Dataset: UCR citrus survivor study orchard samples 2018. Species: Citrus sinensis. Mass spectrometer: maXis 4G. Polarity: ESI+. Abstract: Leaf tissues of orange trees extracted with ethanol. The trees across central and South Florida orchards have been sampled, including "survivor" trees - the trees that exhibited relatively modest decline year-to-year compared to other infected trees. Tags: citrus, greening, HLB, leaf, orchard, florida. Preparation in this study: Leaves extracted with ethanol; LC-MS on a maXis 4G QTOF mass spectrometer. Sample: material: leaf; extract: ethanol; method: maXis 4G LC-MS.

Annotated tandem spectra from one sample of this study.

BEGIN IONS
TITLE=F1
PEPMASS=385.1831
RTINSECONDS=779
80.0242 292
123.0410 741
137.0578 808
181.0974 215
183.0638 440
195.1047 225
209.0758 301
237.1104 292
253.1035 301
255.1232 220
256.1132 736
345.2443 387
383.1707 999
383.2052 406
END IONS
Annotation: Not annotated.

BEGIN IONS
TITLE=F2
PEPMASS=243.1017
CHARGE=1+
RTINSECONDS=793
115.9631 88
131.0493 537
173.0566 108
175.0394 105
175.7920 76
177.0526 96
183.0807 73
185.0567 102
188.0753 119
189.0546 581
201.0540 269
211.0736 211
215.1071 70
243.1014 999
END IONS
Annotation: Ion formula C15H15O3+; adduct and structure open.
Peak formulas, by exact mass: 131.0493 C9H7O+ (loss of C6H8O2) | 175.0394 C10H7O3+ (loss of C5H8) | 183.0807 C13H11O+ (loss of C2H4O2) | 189.0546 C11H9O3+ (loss of C4H6) | 201.0540 C12H9O3+ (loss of C3H6) | 215.1071 C14H15O2+ (loss of CO) | 243.1014 C15H15O3+ (precursor)

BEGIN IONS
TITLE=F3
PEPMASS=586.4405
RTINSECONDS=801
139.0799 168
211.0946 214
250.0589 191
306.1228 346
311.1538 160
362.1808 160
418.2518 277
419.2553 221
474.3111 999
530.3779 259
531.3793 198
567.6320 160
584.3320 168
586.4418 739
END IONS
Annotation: Unassigned.

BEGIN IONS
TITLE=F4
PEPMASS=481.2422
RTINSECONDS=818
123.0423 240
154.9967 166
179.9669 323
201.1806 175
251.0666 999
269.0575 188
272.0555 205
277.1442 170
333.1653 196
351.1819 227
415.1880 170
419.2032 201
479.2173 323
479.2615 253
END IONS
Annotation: Unknown.

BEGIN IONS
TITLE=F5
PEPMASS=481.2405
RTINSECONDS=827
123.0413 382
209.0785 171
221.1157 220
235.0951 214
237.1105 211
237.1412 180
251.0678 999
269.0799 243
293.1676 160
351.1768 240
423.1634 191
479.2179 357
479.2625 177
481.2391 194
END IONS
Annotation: Unassigned.

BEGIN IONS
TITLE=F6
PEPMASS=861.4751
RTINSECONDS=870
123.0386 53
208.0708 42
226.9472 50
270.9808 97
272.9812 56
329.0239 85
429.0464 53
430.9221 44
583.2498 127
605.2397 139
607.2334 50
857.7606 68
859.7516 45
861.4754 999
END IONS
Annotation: Not annotated.

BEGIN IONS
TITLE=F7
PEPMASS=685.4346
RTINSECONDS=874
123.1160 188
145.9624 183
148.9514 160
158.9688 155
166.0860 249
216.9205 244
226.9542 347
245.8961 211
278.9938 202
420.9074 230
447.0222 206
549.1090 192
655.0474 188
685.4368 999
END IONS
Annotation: No annotation.

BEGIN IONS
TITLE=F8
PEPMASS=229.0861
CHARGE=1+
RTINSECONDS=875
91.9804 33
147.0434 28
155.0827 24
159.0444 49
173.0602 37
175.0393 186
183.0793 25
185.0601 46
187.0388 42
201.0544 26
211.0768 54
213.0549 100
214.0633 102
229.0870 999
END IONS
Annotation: Ion formula C14H13O3+; adduct and structure open.
Peak formulas, by exact mass: 147.0434 C9H7O2+ (loss of C5H6O) | 159.0444 C10H7O2+ (loss of C4H6O) | 173.0602 C11H9O2+ (loss of C3H4O) | 175.0393 C10H7O3+ (loss of C4H6) | 185.0601 C12H9O2+ (loss of C2H4O) | 187.0388 C11H7O3+ (loss of C3H6) | 201.0544 C12H9O3+ (loss of C2H4) | 213.0549 C13H9O3+ (loss of CH4) | 214.0633 C13H10O3+• | 229.0870 C14H13O3+ (precursor)

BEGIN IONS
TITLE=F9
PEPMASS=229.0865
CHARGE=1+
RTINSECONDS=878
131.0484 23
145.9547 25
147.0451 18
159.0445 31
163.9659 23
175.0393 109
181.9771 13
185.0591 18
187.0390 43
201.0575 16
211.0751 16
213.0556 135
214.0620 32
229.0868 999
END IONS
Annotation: Ion formula C14H13O3+; adduct and structure open.
Peak formulas, by exact mass: 131.0484 C9H7O+ (loss of C5H6O2) | 159.0445 C10H7O2+ (loss of C4H6O) | 175.0393 C10H7O3+ (loss of C4H6) | 185.0591 C12H9O2+ (loss of C2H4O) | 187.0390 C11H7O3+ (loss of C3H6) | 211.0751 C14H11O2+ (loss of H2O) | 213.0556 C13H9O3+ (loss of CH4) | 214.0620 C13H10O3+• | 229.0868 C14H13O3+ (precursor)

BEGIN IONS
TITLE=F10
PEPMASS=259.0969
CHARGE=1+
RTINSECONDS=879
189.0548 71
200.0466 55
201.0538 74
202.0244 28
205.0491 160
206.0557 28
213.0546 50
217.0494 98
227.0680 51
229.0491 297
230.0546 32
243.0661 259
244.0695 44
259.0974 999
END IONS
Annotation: C15H15O4+; most likely C15H14O4 as [M+H]+. No structure assigned.
Candidates for C15H14O4 [M+H]+, with the chance of each: Xanthoxyletin, COc1c2c(cc3oc(=O)ccc13)OC(C)(C)C=C2: 24% | 5-Methoxyseselin, COc1cc2c(c3oc(=O)ccc13)C=CC(C)(C)O2: 7% | other: 69%
Peak formulas, by exact mass: 189.0548 C11H9O3+ (loss of C4H6O) | 200.0466 C12H8O3+• | 201.0538 C12H9O3+ (loss of C3H6O) | 205.0491 C11H9O4+ (loss of C4H6) | 213.0546 C13H9O3+ (loss of C2H6O) | 217.0494 C12H9O4+ (loss of C3H6) | 229.0491 C13H9O4+ (loss of C2H6) | 243.0661 C14H11O4+ (loss of CH4) | 259.0974 C15H15O4+ (precursor)

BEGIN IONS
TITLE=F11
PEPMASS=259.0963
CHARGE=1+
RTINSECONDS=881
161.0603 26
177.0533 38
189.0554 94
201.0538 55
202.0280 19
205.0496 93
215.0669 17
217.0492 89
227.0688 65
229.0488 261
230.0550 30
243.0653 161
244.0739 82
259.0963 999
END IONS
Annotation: C15H15O4+; most likely C15H14O4 as [M+H]+. No structure assigned.
Candidates for C15H14O4 [M+H]+, with the chance of each: Xanthoxyletin, COc1c2c(cc3oc(=O)ccc13)OC(C)(C)C=C2: 24% | 5-Methoxyseselin, COc1cc2c(c3oc(=O)ccc13)C=CC(C)(C)O2: 7% | other: 69%
Peak formulas, by exact mass: 161.0603 C10H9O2+ (loss of C5H6O2) | 189.0554 C11H9O3+ (loss of C4H6O) | 201.0538 C12H9O3+ (loss of C3H6O) | 205.0496 C11H9O4+ (loss of C4H6) | 217.0492 C12H9O4+ (loss of C3H6) | 229.0488 C13H9O4+ (loss of C2H6) | 243.0653 C14H11O4+ (loss of CH4) | 244.0739 C14H12O4+• | 259.0963 C15H15O4+ (precursor)

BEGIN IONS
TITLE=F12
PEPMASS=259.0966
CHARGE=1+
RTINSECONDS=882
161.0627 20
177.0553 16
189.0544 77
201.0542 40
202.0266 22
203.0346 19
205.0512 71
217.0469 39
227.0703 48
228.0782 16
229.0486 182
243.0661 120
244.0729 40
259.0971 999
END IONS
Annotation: C15H15O4+; most likely C15H14O4 as [M+H]+. No structure assigned.
Candidates for C15H14O4 [M+H]+, with the chance of each: Xanthoxyletin, COc1c2c(cc3oc(=O)ccc13)OC(C)(C)C=C2: 24% | 5-Methoxyseselin, COc1cc2c(c3oc(=O)ccc13)C=CC(C)(C)O2: 7% | other: 69%
Peak formulas, by exact mass: 177.0553 C10H9O3+ (loss of C5H6O) | 189.0544 C11H9O3+ (loss of C4H6O) | 201.0542 C12H9O3+ (loss of C3H6O) | 202.0266 C11H6O4+• | 203.0346 C11H7O4+ (loss of C4H8) | 227.0703 C14H11O3+ (loss of CH4O) | 229.0486 C13H9O4+ (loss of C2H6) | 243.0661 C14H11O4+ (loss of CH4) | 244.0729 C14H12O4+• | 259.0971 C15H15O4+ (precursor)

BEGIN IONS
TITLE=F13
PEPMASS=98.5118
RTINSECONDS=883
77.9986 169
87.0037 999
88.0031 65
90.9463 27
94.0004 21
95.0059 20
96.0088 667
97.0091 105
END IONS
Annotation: No confident match or formula.

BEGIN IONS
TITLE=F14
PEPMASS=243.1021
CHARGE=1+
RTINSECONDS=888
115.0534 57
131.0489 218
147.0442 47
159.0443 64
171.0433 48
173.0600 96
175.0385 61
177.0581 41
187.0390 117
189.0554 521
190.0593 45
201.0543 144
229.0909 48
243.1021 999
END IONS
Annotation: Ion formula C15H15O3+; adduct and structure open.
Peak formulas, by exact mass: 115.0534 C9H7+ (loss of C6H8O3) | 131.0489 C9H7O+ (loss of C6H8O2) | 147.0442 C9H7O2+ (loss of C6H8O) | 159.0443 C10H7O2+ (loss of C5H8O) | 171.0433 C11H7O2+ (loss of C4H8O) | 173.0600 C11H9O2+ (loss of C4H6O) | 175.0385 C10H7O3+ (loss of C5H8) | 187.0390 C11H7O3+ (loss of C4H8) | 189.0554 C11H9O3+ (loss of C4H6) | 201.0543 C12H9O3+ (loss of C3H6) | 243.1021 C15H15O3+ (precursor)

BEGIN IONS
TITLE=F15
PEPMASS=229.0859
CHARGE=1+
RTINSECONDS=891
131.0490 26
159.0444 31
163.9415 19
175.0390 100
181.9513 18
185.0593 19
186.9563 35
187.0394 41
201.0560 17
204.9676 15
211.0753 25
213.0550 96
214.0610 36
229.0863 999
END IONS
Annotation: C14H13O3+; most likely C14H12O3 as [M+H]+. No structure assigned.
Candidates for C14H12O3 [M+H]+, with the chance of each: Seselin, CC1(C)C=Cc2c(ccc3ccc(=O)oc23)O1: 19% | Xanthyletin, CC1(C)C=Cc2cc3ccc(=O)oc3cc2O1: 11% | other: 70%
Peak formulas, by exact mass: 131.0490 C9H7O+ (loss of C5H6O2) | 159.0444 C10H7O2+ (loss of C4H6O) | 175.0390 C10H7O3+ (loss of C4H6) | 185.0593 C12H9O2+ (loss of C2H4O) | 187.0394 C11H7O3+ (loss of C3H6) | 211.0753 C14H11O2+ (loss of H2O) | 213.0550 C13H9O3+ (loss of CH4) | 229.0863 C14H13O3+ (precursor)

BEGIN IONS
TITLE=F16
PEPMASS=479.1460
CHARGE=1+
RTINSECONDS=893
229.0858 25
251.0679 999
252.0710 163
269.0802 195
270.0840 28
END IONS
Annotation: Ion formula C28H24NaO6+; adduct and structure open.
Peak formulas, by exact mass: 251.0679 C14H12NaO3+ | 269.0802 C16H13O4+

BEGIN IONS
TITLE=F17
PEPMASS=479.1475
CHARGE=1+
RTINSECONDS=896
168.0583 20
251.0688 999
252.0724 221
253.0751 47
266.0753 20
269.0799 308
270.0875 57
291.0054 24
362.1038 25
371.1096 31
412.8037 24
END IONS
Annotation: Ion formula C28H24NaO6+; adduct and structure open.
Peak formulas, by exact mass: 251.0688 C14H12NaO3+ | 269.0799 C16H13O4+

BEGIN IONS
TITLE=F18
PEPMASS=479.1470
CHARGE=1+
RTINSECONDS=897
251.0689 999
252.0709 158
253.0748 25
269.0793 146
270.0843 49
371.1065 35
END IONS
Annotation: Ion formula C28H24NaO6+; adduct and structure open.
Peak formulas, by exact mass: 251.0689 C14H12NaO3+ | 269.0793 C14H14NaO4+
